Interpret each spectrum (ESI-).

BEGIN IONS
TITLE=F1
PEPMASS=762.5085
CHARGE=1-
140.0111 9 C2H7NO4P-
150.1968 9
168.0437 9 C4H11NO4P-
196.8920 10
255.2329 72 C16H31O2-
283.2438 37 C21H31-
301.2344 31
322.0409 8
327.2324 100 C22H31O2-
452.2816 10
762.5085 43 C43H73NO8P- precursor
END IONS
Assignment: PE 16:0_22:6, C43H74NO8P, [M-H]-; phosphatidylethanolamine by its class-specific fragments. Retention 16.3 min. Collision energy 25.

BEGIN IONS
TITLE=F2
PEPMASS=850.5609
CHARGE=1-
110.9437 8
255.2314 60
283.2435 28 C21H31-
301.2339 13
303.2325 11 C20H31O2-
327.2330 95 C22H31O2-
436.4608 10
480.3128 13 C30H42NO4-
790.5357 100
839.1323 11
END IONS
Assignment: Fragments are those of a phosphatidylcholine. Mass fits PC 16:0_22:6, C46H80NO8P, as [M+HCOO]-. Retention 16.3 min. Collision energy 25.

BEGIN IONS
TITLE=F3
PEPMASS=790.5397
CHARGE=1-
96.0282 8
255.2318 11 C16H31O2-
261.0263 9
283.2698 48
301.2033 15
301.2390 16 C17H33O4-
327.2327 100 C22H31O2-
349.7651 8
369.0100 8
435.8284 8
455.6783 9
480.3101 16
629.0059 8
790.5406 55 C45H77NO8P- precursor
END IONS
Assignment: Likely formula C45H78NO8P ([M-H]-, ion C45H77NO8P-). Likely class: Glycerophospholipids. Estimated probability 0.97. Retention 16.3 min. Collision energy 25.

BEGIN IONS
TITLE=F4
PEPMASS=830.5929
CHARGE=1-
81.0031 7
110.9415 9
242.9171 7
279.2328 100 C18H31O2-
283.2635 30 C18H35O2-
301.2173 9 C20H29O2-
508.3380 9
768.9487 7
770.5688 63 C43H81NO8P-
END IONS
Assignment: Level 3: PC 18:0_18:2 | C44H84NO8P | [M+HCOO]-. Double-bond positions are not determined. Retention 16.3 min. Collision energy 25.

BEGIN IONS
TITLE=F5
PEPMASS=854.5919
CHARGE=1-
131.8266 5
168.0433 7 C4H11NO4P-
228.0693 9
228.0917 8
235.1589 6
283.2639 30 C18H35O2-
301.2399 7
303.2328 100 C20H31O2-
508.3400 10 C25H51NO7P-
513.6972 5
661.7654 5
794.5701 59 C45H81NO8P-
832.3998 5
END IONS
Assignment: phosphatidylcholine; PC 18:0_20:4; C46H84NO8P; [M+HCOO]-. Retention 16.4 min. Collision energy 25.

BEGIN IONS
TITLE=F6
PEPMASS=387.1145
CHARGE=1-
89.0237 22 C3H5O3-
204.1576 17
225.2619 18
341.1077 100 C12H21O11-
END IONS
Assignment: Ion formula C13H23O13-; adduct and structure open. Estimated probability 1.00. Retention 16.4 min. Collision energy 25.

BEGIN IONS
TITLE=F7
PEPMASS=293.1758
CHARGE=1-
102.9731 2
192.1151 3
193.1591 33 C13H21O-
208.0639 2
220.1467 18 C14H20O2-•
221.1543 75 C14H21O2-
236.0771 3
236.1050 100 C13H16O4-•
236.1328 3
249.1858 20 C16H25O2-
293.1761 60 C17H25O4- precursor
END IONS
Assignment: Formula only (level 4): ion C17H25O4-; adduct uncertain. Retention 16.4 min. Collision energy 25.

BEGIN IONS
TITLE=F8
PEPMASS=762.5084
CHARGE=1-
140.0112 6 C2H7NO4P-
196.0372 6 C5H11NO5P-
229.1966 7 C17H25-
255.2329 79 C16H31O2-
279.2317 9
283.2433 38 C21H31-
301.2360 10
327.2332 100 C22H31O2-
452.2800 16 C28H38NO4-
762.5043 50 C43H73NO8P- precursor
END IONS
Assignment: Level 3: PE 16:0_22:6 | C43H74NO8P | [M-H]-. Retention 16.4 min. Collision energy 25.

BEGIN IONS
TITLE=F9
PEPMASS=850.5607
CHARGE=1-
168.0405 10
229.1957 7 C17H25-
229.7714 11
255.2327 56 C16H31O2-
283.2432 30 C21H31-
286.7376 6
303.2318 13 C20H31O2-
327.2331 90 C22H31O2-
480.3086 11 C23H47NO7P-
790.5408 100 C45H77NO8P-
END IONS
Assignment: PC 16:0_22:6, C46H80NO8P, [M+HCOO]-; phosphatidylcholine by its class-specific fragments. Double-bond positions are not determined. Retention 16.4 min. Collision energy 25.

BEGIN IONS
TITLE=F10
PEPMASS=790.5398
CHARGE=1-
79.0327 7
110.9413 11
148.1801 8
152.9007 8
214.0061 7
255.2321 11 C16H31O2-
283.2398 36
283.2652 47
327.2328 100 C22H31O2-
480.3084 16 C23H47NO7P-
511.7775 7
790.5388 59 C45H77NO8P- precursor
END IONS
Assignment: Likely formula C45H78NO8P ([M-H]-, ion C45H77NO8P-). Estimated probability 0.95. Retention 16.4 min. Collision energy 25.

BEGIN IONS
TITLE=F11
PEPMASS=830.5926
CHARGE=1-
83.0560 7
125.0476 7
252.2985 8
279.2333 100 C18H31O2-
281.2447 11
283.2635 47 C18H35O2-
301.2025 14 C16H29O5-
301.2416 16 C20H31NO-•
381.0610 7
401.2035 9
770.5677 72 C43H81NO8P-
END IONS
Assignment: Level 3: PC 18:0_18:2 | C44H84NO8P | [M+HCOO]-. Chain lengths come from the fragments; sn-positions and double-bond positions are open. Retention 16.4 min. Collision energy 25.

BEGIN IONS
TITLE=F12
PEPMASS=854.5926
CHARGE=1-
86.9937 6
110.9469 7
168.0632 7
283.2644 41 C18H35O2-
303.2329 100 C20H31O2-
403.7742 6
508.3427 10
794.5728 71
END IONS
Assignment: [M+HCOO]- of PC 18:0_20:4, C46H84NO8P (rule-based lipid annotation). Retention 16.5 min. Collision energy 25.

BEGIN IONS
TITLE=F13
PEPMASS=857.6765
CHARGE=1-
97.0926 5
110.9596 5
137.9252 5
168.0432 11 C4H11NO4P-
191.2437 6
209.0839 6
301.2244 25
381.2998 5 C23H41O4-
797.6531 100 C46H90N2O6P-
END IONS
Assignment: Level 3: SM 42:2;O2 | C47H93N2O6P | [M+HCOO]-. Retention 16.5 min. Collision energy 25.

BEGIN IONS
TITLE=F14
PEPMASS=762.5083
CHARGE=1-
140.0106 11 C6H4O4-•
196.0388 6 C5H11NO5P-
229.1969 9 C17H25-
229.7674 7
255.2328 81 C16H31O2-
279.2291 6
283.2431 37 C21H31-
301.2228 6
327.2329 100 C22H31O2-
452.2788 21 C21H43NO7P-
762.5050 53 C43H73NO8P- precursor
END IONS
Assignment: Lipid: PE 16:0_22:6 (C43H74NO8P, [M-H]-). Double-bond positions are not determined. Retention 16.5 min. Collision energy 25.

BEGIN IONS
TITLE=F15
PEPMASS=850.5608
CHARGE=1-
82.0739 6
137.0040 6
144.9106 8
148.9017 8
228.8900 8
248.2101 8
255.2327 60 C16H31O2-
283.2405 31
327.2328 100 C22H31O2-
480.3104 20
790.5366 86 C45H77NO8P-
END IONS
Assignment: Lipid: PC 16:0_22:6 (C46H80NO8P, [M+HCOO]-). Retention 16.5 min. Collision energy 25.

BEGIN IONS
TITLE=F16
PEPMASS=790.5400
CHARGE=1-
255.2308 16
283.2366 21
283.2646 50 C18H35O2-
300.9259 11
301.2339 28
327.2333 100 C22H31O2-
480.3150 13
706.9241 12
790.5402 57 C45H77NO8P- precursor
END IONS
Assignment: Likely formula C45H78NO8P ([M-H]-, ion C45H77NO8P-). Estimated probability 0.98. Retention 16.5 min. Collision energy 25.

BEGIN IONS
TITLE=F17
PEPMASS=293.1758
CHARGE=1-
138.9059 2
193.1591 27 C13H21O-
208.0630 2
220.1463 17 C14H20O2-•
221.1542 67 C14H21O2-
236.0774 2
236.1050 100 C13H16O4-•
236.1324 3
249.1856 17 C16H25O2-
293.1763 51 C17H25O4- precursor
END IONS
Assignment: Ion formula C17H25O4-; adduct and structure open. Estimated probability 1.00. Retention 16.6 min. Collision energy 25.

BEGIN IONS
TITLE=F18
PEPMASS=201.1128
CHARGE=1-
83.0495 4 C5H7O-
85.0039 3
97.0284 7
136.9672 4
139.0758 9 C8H11O2-
139.1118 23 C9H15O-
157.0640 4
157.0863 13 C8H13O3-
158.8927 10
183.0653 6
183.1023 15 C10H15O3-
201.1126 100 C10H17O4- precursor
END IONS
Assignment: Ion formula C10H17O4-; adduct and structure open. Estimated probability 0.92. Retention 16.6 min. Collision energy 25.

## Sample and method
Source: Mus musculus
Instrument: Thermo Q Exactive Plus Orbitrap
Preparation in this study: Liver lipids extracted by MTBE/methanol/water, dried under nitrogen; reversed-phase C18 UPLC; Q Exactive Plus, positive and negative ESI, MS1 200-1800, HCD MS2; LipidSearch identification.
This injection: genotype: wild type; material: liver; treatment: 24 h fasting, no NAC; method: negative mode, reversed phase C18; chromatography: Reversed phase; ACQUITY UPLC CSH C18 (100 x 2.1mm,1.7um)
Data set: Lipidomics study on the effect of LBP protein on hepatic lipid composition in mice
